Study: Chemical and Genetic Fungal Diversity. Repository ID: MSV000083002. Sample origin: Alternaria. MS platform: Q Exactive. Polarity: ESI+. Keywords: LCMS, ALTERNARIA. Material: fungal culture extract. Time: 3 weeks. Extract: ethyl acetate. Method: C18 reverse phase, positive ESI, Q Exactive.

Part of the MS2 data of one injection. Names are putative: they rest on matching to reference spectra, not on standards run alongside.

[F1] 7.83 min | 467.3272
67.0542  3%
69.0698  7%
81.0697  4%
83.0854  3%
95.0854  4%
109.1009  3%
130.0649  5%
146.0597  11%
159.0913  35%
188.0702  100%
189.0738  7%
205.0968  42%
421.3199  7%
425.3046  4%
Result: Ion C29H43N2O3+, likely [M+H]+ of C29H42N2O3; structure open. Class: Carboxylic acids and derivatives.
Fragment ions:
  421.3199 C28H41N2O+ (loss of CH2O2)
  205.0968 C11H13N2O2+
  188.0702 C11H10NO2+
  159.0913 C10H11N2+
  146.0597 C9H8NO+
  130.0649 C9H8N+
  95.0854 C7H11+
  81.0697 C6H9+
  69.0698 C5H9+

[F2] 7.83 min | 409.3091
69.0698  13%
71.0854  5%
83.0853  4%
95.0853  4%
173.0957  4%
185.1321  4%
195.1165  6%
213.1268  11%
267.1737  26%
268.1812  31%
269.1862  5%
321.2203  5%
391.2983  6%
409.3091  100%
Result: Tentative composition C28H41O2+. Class: Steroids and steroid derivatives.
Fragment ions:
  409.3091 precursor
  391.2983 C28H39O+ (loss of H2O)
  321.2203 C23H29O+ (loss of C5H12O)
  268.1812 C19H24O+•
  267.1737 C19H23O+ (loss of C9H18O)
  213.1268 C15H17O+ (loss of C13H24O)
  195.1165 C15H15+
  185.1321 C14H17+
  173.0957 C12H13O+
  95.0853 C7H11+
  83.0853 C6H11+
  71.0854 C5H11+
  69.0698 C5H9+

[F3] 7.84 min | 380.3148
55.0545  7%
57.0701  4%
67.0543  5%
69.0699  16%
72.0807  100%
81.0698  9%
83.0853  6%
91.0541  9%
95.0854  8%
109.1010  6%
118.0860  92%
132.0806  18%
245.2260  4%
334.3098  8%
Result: Ion C23H42NO3+, likely [M+H]+ of C23H41NO3; structure open. Class: Carboxylic acids and derivatives.
Fragment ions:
  334.3098 C22H40NO+ (loss of CH2O2)
  132.0806 C9H10N+
  118.0860 C5H12NO2+
  109.1010 C8H13+
  95.0854 C7H11+
  91.0541 C7H7+
  83.0853 C6H11+
  81.0698 C6H9+
  72.0807 C4H10N+
  69.0699 C5H9+
  67.0543 C5H7+
  55.0545 C4H7+

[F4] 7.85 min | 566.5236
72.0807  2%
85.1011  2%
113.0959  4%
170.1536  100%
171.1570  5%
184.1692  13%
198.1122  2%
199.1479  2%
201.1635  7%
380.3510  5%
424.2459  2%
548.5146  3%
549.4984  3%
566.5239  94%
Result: Ion C34H68N3O3+, likely [M+H]+ of C34H67N3O3; structure open.
Fragment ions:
  566.5239 precursor
  380.3510 C24H46NO2+ (loss of C10H22N2O)
  201.1635 C15H21+
  184.1692 C11H22NO+
  170.1536 C10H20NO+
  113.0959 C7H13O+

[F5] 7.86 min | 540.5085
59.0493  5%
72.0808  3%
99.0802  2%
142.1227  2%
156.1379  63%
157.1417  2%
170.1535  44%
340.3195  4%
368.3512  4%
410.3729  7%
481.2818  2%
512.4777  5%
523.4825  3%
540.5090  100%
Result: Formula only (level 4): C32H65N3O3, [M+H]+.
Fragment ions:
  540.5090 precursor
  523.4825 C32H63N2O3+ (loss of NH3)
  512.4777 C30H62N3O3+ (loss of C2H4)
  410.3729 C24H48N3O2+ (loss of C8H18O)
  368.3512 C23H46NO2+ (loss of C9H20N2O)
  340.3195 C21H42NO2+
  170.1535 C10H20NO+
  156.1379 C9H18NO+
  72.0808 C4H10N+
  59.0493 C3H7O+

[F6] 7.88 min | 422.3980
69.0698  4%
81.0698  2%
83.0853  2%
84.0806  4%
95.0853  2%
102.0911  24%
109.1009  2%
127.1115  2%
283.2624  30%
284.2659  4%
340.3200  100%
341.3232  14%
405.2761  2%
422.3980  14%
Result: The ion is C27H52NO2+.
Fragment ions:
  422.3980 precursor
  340.3200 C21H42NO2+ (loss of C6H10)
  283.2624 C18H35O2+ (loss of C9H17N)
  102.0911 C5H12NO+
  84.0806 C5H10N+
  69.0698 C5H9+

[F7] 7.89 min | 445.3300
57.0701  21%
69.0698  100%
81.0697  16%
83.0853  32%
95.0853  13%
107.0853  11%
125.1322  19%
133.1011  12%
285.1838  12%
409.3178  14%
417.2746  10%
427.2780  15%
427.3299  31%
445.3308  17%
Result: The ion is C28H45O4+.
Fragment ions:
  445.3308 precursor
  285.1838 C19H25O2+ (loss of C9H20O2)
  133.1011 C10H13+
  125.1322 C9H17+
  107.0853 C8H11+
  95.0853 C7H11+
  83.0853 C6H11+
  81.0697 C6H9+
  69.0698 C5H9+
  57.0701 C4H9+
Ranked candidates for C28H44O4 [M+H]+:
  CC(C)C(C)C=CC(C)C1CCC2C1(C)CCC1C23OOC2(CC(O)CCC12C)C1OC13: 8%
  CC(C)C(C)C=CC(C)C1CCC2C1(C)CCC1C23OOC2(C=C3O)CC(O)CCC12C: 3%
  not listed: 89%

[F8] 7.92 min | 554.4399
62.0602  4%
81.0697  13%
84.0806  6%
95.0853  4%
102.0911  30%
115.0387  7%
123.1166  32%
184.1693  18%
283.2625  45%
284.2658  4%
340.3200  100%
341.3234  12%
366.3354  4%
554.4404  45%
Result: The ion is C32H60NO6+. Class: Fatty Acyls.
Fragment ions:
  554.4404 precursor
  366.3354 C23H44NO2+ (loss of C9H16O4)
  340.3200 C21H42NO2+
  283.2625 C18H35O2+
  184.1693 C11H22NO+
  123.1166 C9H15+
  115.0387 C5H7O3+
  102.0911 C5H12NO+
  84.0806 C5H10N+
  81.0697 C6H9+

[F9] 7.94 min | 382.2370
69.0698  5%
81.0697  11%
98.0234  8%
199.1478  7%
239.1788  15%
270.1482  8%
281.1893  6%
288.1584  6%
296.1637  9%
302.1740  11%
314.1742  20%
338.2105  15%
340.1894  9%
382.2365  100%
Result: The ion is C24H32NO3+.
Fragment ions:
  382.2365 precursor
  340.1894 C21H26NO3+ (loss of C3H6)
  338.2105 C22H28NO2+ (loss of C2H4O)
  314.1742 C19H24NO3+ (loss of C5H8)
  302.1740 C18H24NO3+ (loss of C6H8)
  296.1637 C19H22NO2+ (loss of C5H10O)
  288.1584 C17H22NO3+ (loss of C7H10)
  281.1893 C20H25O+ (loss of C4H7NO2)
  270.1482 C17H20NO2+ (loss of C7H12O)
  239.1788 C18H23+ (loss of C6H9NO3)
  199.1478 C15H19+ (loss of C9H13NO3)
  98.0234 C4H4NO2+
  81.0697 C6H9+
  69.0698 C5H9+

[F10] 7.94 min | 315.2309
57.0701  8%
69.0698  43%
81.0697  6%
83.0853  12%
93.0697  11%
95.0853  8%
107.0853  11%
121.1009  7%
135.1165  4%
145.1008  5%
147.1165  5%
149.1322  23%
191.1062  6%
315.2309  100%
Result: The ion is C21H31O2+.
Fragment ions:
  315.2309 precursor
  191.1062 C12H15O2+ (loss of C9H16)
  149.1322 C11H17+ (loss of C10H14O2)
  147.1165 C11H15+ (loss of C10H16O2)
  145.1008 C11H13+ (loss of C10H18O2)
  135.1165 C10H15+ (loss of C11H16O2)
  107.0853 C8H11+
  95.0853 C7H11+
  93.0697 C7H9+
  83.0853 C6H11+
  81.0697 C6H9+
  69.0698 C5H9+
  57.0701 C4H9+

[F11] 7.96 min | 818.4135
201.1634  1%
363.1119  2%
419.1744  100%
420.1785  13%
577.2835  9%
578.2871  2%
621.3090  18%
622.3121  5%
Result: No confident match or formula.

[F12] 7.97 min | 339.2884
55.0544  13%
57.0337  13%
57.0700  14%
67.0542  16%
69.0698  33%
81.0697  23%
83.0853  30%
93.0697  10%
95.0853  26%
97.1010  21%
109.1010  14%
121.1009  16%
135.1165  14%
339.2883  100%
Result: The ion is C21H39O3+. Class: Glycerolipids. May be an in-source fragment.
Fragment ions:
  339.2883 precursor
  135.1165 C10H15+
  109.1010 C8H13+
  97.1010 C7H13+
  95.0853 C7H11+
  93.0697 C7H9+
  83.0853 C6H11+
  81.0697 C6H9+
  69.0698 C5H9+
  67.0542 C5H7+
  57.0700 C4H9+
  57.0337 C3H5O+
  55.0544 C4H7+

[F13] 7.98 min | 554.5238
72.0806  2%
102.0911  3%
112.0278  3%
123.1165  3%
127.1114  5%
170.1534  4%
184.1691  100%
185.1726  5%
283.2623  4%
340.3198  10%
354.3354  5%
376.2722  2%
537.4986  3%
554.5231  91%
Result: Tentative composition C33H68N3O3+. This ion alone may not settle the call.
Fragment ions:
  554.5231 precursor
  354.3354 C22H44NO2+
  340.3198 C21H42NO2+
  283.2623 C18H35O2+
  184.1691 C11H22NO+
  170.1534 C10H20NO+
  127.1114 C8H15O+

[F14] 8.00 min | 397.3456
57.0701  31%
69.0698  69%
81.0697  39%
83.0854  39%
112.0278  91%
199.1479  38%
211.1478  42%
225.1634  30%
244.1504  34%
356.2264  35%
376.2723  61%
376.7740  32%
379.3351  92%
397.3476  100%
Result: The ion is C28H45O+. Class: Steroids and steroid derivatives.
Fragment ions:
  397.3476 precursor
  379.3351 C28H43+ (loss of H2O)
  225.1634 C17H21+ (loss of C11H24O)
  211.1478 C16H19+ (loss of C12H26O)
  199.1479 C15H19+ (loss of C13H26O)
  83.0854 C6H11+
  81.0697 C6H9+
  69.0698 C5H9+
  57.0701 C4H9+

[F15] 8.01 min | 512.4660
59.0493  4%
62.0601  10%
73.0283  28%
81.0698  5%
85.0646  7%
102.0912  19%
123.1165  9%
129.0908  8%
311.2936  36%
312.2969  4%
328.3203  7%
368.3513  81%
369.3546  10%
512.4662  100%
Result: The ion is C31H62NO4+.
Fragment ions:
  512.4662 precursor
  368.3513 C23H46NO2+ (loss of C8H16O2)
  328.3203 C20H42NO2+ (loss of C11H20O2)
  311.2936 C20H39O2+
  129.0908 C7H13O2+
  123.1165 C9H15+
  102.0912 C5H12NO+
  85.0646 C5H9O+
  81.0698 C6H9+
  73.0283 C3H5O2+
  62.0601 C2H8NO+
  59.0493 C3H7O+

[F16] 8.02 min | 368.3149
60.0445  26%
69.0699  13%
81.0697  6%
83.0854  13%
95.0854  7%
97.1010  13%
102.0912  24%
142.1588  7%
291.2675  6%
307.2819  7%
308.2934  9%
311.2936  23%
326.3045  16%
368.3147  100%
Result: The ion is C22H42NO3+.
Fragment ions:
  368.3147 precursor
  326.3045 C20H40NO2+ (loss of C2H2O)
  311.2936 C20H39O2+ (loss of C2H3NO)
  308.2934 C20H38NO+ (loss of C2H4O2)
  291.2675 C20H35O+ (loss of C2H7NO2)
  142.1588 C9H20N+
  102.0912 C5H12NO+
  97.1010 C7H13+
  95.0854 C7H11+
  83.0854 C6H11+
  81.0697 C6H9+
  69.0699 C5H9+
  60.0445 C2H6NO+

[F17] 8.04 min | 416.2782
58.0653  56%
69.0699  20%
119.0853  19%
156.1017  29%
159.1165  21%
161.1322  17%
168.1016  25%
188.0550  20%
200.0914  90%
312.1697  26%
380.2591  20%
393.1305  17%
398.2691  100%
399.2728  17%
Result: Ion C25H38NO4+, likely [M+H]+ of C25H37NO4; structure open.
Fragment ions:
  398.2691 C25H36NO3+ (loss of H2O)
  200.0914 C9H14NO4+
  168.1016 C9H14NO2+
  161.1322 C12H17+
  159.1165 C12H15+
  156.1017 C8H14NO2+
  119.0853 C9H11+
  69.0699 C5H9+
  58.0653 C3H8N+
Ranked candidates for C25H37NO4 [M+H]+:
  CC1CC(C)C2C(C=CC(C3(C)OC3C)C2C(=O)C2=C(O)C(C(C)C)N(C)C2=O)C1: 30%
  not listed: 70%

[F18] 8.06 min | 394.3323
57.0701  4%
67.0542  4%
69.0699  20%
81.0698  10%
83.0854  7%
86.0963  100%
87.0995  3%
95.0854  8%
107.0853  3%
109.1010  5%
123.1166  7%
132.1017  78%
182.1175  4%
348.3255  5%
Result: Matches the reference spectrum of FA 18:2 amide of leucine: C24H43NO3, ion [M+H]+.
Fragment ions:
  348.3255 C23H42NO+ (loss of CH2O2)
  132.1017 C6H14NO2+
  123.1166 C9H15+
  109.1010 C8H13+
  107.0853 C8H11+
  95.0854 C7H11+
  86.0963 C5H12N+
  83.0854 C6H11+
  81.0698 C6H9+
  69.0699 C5H9+
  67.0542 C5H7+
  57.0701 C4H9+

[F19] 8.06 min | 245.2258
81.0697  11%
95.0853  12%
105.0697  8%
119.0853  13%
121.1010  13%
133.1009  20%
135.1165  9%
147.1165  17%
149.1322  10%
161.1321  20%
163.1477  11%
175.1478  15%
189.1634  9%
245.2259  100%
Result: The ion is C18H29+.
Fragment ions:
  245.2259 precursor
  189.1634 C14H21+ (loss of C4H8)
  175.1478 C13H19+ (loss of C5H10)
  163.1477 C12H19+ (loss of C6H10)
  161.1321 C12H17+ (loss of C6H12)
  149.1322 C11H17+ (loss of C7H12)
  147.1165 C11H15+ (loss of C7H14)
  135.1165 C10H15+ (loss of C8H14)
  133.1009 C10H13+ (loss of C8H16)
  119.0853 C9H11+ (loss of C9H18)
  105.0697 C8H9+ (loss of C10H20)
  95.0853 C7H11+ (loss of C11H18)
  81.0697 C6H9+ (loss of C12H20)

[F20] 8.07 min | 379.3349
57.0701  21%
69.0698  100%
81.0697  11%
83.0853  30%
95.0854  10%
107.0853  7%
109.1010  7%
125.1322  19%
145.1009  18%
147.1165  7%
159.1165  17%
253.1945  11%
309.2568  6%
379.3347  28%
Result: The ion is C28H43+. Class: Steroids and steroid derivatives.
Fragment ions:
  379.3347 precursor
  309.2568 C23H33+ (loss of C5H10)
  253.1945 C19H25+ (loss of C9H18)
  159.1165 C12H15+
  147.1165 C11H15+
  145.1009 C11H13+
  125.1322 C9H17+
  109.1010 C8H13+
  107.0853 C8H11+
  95.0854 C7H11+
  83.0853 C6H11+
  81.0697 C6H9+
  69.0698 C5H9+
  57.0701 C4H9+
Ranked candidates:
  Ergosterol, CC(C)C(C)C=CC(C)C1CCC2C3=CC=C4CC(O)CCC4(C)C3CCC21C as [M+H-H2O]+: 26%
  CC(C)C(C)C=CC(C)C1CCC2C3C(O)C=C4CC(O)CCC4(C)C3CCC12C as [M+H-2H2O]+: 8%
  CC1=C(C=CC2=CCCC3(C)C2CCC3C(C)C=CC(C)C(C)C)CC(O)CC1 as [M+H-H2O]+: 4%
  ergosta-7,22-diene-3beta,6beta-diol, CC(C)C(C)C=CC(C)C1CCC2C3=CC(O)C4CC(O)CCC4(C)C3CCC21C as [M+H-2H2O]+: 3%
  not listed: 59%

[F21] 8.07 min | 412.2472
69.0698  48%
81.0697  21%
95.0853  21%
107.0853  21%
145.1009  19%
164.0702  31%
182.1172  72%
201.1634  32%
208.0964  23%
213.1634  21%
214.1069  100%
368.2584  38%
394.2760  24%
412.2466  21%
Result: Tentative composition C25H34NO4+.
Fragment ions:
  412.2466 precursor
  368.2584 C24H34NO2+ (loss of CO2)
  214.1069 C10H16NO4+ (loss of C15H18)
  213.1634 C16H21+ (loss of C9H13NO4)
  208.0964 C11H14NO3+
  201.1634 C15H21+
  182.1172 C10H16NO2+
  164.0702 C9H10NO2+
  145.1009 C11H13+
  107.0853 C8H11+
  95.0853 C7H11+
  81.0697 C6H9+
  69.0698 C5H9+

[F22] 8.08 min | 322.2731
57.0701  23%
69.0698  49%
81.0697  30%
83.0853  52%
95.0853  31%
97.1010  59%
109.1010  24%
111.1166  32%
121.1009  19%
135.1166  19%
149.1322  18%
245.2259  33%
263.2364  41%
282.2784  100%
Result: The ion is C20H36NO2+.
Fragment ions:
  263.2364 C18H31O+ (loss of C2H5NO)
  245.2259 C18H29+ (loss of C2H7NO2)
  149.1322 C11H17+ (loss of C9H19NO2)
  135.1166 C10H15+ (loss of C10H21NO2)
  111.1166 C8H15+
  109.1010 C8H13+
  97.1010 C7H13+
  95.0853 C7H11+
  83.0853 C6H11+
  81.0697 C6H9+
  69.0698 C5H9+
  57.0701 C4H9+

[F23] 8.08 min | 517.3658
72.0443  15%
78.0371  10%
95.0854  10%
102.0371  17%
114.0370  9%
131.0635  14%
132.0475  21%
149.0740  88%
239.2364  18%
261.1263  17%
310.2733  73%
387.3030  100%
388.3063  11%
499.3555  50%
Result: Ion C27H53N2O5S+, likely [M+H]+ of C27H52N2O5S; structure open. Class: Fatty Acyls.
Fragment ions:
  499.3555 C27H51N2O4S+ (loss of H2O)
  387.3030 C21H43N2O2S+ (loss of C6H10O3)
  310.2733 C19H36NO2+
  239.2364 C16H31O+
  149.0740 C5H13N2OS+
  132.0475 C5H10NOS+
  131.0635 C5H11N2S+
  114.0370 C5H8NS+
  102.0371 C4H8NS+
  95.0854 C7H11+
  78.0371 C2H8NS+
  72.0443 C3H6NO+
Ranked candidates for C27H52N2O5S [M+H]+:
  CCCCCCCCCCCCCCCC(=O)SCCNC(=O)CCNC(=O)C(O)C(C)(C)CO (in silico): 14%
  CC(C)CCCCCCCCCCCCC(=O)SCCNC(=O)CCNC(=O)C(O)C(C)(C)CO (in silico): 3%
  not listed: 83%

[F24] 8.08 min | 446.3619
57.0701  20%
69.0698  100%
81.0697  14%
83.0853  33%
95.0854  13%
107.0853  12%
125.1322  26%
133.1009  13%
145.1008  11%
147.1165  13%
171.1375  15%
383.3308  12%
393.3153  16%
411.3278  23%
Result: Ion C28H48NO3+, likely [M+NH4]+ of C28H44O3; structure open.
Fragment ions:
  393.3153 C28H41O+ (loss of 2 H2O + NH3)
  383.3308 C27H43O+ (loss of CH5NO2)
  171.1375 C10H19O2+
  147.1165 C11H15+
  145.1008 C11H13+
  133.1009 C10H13+
  125.1322 C9H17+
  107.0853 C8H11+
  95.0854 C7H11+
  83.0853 C6H11+
  81.0697 C6H9+
  69.0698 C5H9+
  57.0701 C4H9+
Ranked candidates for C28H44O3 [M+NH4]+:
  Ergosterol peroxide, CC(C)C(C)C=CC(C)C1CCC2C1(C)CCC1C23C=CC2(CC(O)CCC12C)OO3: 30%
  not listed: 70%

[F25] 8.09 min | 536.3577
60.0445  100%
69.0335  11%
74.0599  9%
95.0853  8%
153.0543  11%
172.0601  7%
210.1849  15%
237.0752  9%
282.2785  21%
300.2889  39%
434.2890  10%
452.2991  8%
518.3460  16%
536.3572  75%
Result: Tentative composition C30H50NO7+.
Fragment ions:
  536.3572 precursor
  518.3460 C30H48NO6+ (loss of H2O)
  452.2991 C25H42NO6+ (loss of C5H8O)
  434.2890 C25H40NO5+ (loss of C5H10O2)
  300.2889 C18H38NO2+
  282.2785 C18H36NO+
  237.0752 C12H13O5+
  210.1849 C13H24NO+
  172.0601 C7H10NO4+
  153.0543 C8H9O3+
  95.0853 C7H11+
  74.0599 C3H8NO+
  69.0335 C4H5O+
  60.0445 C2H6NO+

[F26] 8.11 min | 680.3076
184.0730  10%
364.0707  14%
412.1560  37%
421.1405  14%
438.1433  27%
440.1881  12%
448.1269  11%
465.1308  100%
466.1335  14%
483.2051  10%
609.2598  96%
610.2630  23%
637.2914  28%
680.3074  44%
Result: Not annotated.

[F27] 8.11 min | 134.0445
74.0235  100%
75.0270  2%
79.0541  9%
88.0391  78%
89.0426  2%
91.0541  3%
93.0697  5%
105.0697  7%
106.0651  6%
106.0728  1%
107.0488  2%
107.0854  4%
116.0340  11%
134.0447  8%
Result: Aspartic acid, NC(CC(=O)O)C(=O)O; C4H7NO4, [M+H]+. No standard was run. Class: Carboxylic acids and derivatives.
Fragment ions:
  134.0447 precursor
  116.0340 C4H6NO3+ (loss of H2O)
  88.0391 C3H6NO2+ (loss of CH2O2)
  74.0235 C2H4NO2+ (loss of C2H4O2)
Ranked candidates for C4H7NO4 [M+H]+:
  Aspartic acid, NC(CC(=O)O)C(=O)O: 95%
  not listed: 5%

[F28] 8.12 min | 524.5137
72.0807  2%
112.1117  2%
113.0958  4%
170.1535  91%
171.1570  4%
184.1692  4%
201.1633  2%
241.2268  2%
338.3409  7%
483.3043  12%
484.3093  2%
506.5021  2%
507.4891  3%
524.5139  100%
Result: Ion C32H66N3O2+, likely [M+H]+ of C32H65N3O2; structure open. Class: Fatty Acyls.
Fragment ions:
  524.5139 precursor
  338.3409 C22H44NO+ (loss of C10H22N2O)
  184.1692 C11H22NO+
  170.1535 C10H20NO+
  113.0958 C7H13O+

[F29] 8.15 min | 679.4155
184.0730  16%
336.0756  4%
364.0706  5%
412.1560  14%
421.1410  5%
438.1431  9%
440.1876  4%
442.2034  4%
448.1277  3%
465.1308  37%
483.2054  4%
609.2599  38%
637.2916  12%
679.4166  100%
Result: Unknown.

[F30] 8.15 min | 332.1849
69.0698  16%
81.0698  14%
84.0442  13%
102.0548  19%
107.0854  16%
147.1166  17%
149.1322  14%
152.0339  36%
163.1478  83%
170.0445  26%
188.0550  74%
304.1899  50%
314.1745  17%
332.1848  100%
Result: The ion is C19H26NO4+.
Fragment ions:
  332.1848 precursor
  314.1745 C19H24NO3+ (loss of H2O)
  304.1899 C18H26NO3+ (loss of CO)
  170.0445 C7H8NO4+ (loss of C12H18)
  163.1478 C12H19+ (loss of C7H7NO4)
  152.0339 C7H6NO3+ (loss of C12H20O)
  149.1322 C11H17+ (loss of C8H9NO4)
  147.1166 C11H15+ (loss of C8H11NO4)
  107.0854 C8H11+
  102.0548 C4H8NO2+
  84.0442 C4H6NO+
  81.0698 C6H9+
  69.0698 C5H9+

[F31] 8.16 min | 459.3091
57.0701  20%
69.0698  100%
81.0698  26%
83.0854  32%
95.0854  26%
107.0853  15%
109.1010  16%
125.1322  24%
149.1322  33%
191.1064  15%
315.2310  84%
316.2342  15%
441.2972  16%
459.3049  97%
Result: No annotation.

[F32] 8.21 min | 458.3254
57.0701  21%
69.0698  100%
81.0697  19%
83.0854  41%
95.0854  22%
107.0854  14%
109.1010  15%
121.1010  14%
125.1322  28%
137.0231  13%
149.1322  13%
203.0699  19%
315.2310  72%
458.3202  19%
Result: The ion is C28H44NO4+.
Fragment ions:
  458.3202 precursor
  315.2310 C21H31O2+ (loss of C7H13NO2)
  203.0699 C12H11O3+
  149.1322 C11H17+
  137.0231 C7H5O3+
  125.1322 C9H17+
  109.1010 C8H13+
  107.0854 C8H11+
  95.0854 C7H11+
  83.0854 C6H11+
  81.0697 C6H9+
  69.0698 C5H9+
  57.0701 C4H9+

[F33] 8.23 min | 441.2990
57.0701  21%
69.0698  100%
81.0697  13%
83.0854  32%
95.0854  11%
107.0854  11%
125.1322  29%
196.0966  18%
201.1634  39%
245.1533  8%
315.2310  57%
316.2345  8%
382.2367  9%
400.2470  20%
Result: The ion is C28H41O4+.
Fragment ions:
  315.2310 C21H31O2+ (loss of C7H10O2)
  245.1533 C16H21O2+ (loss of C12H20O2)
  201.1634 C15H21+
  125.1322 C9H17+
  107.0854 C8H11+
  95.0854 C7H11+
  83.0854 C6H11+
  81.0697 C6H9+
  69.0698 C5H9+
  57.0701 C4H9+
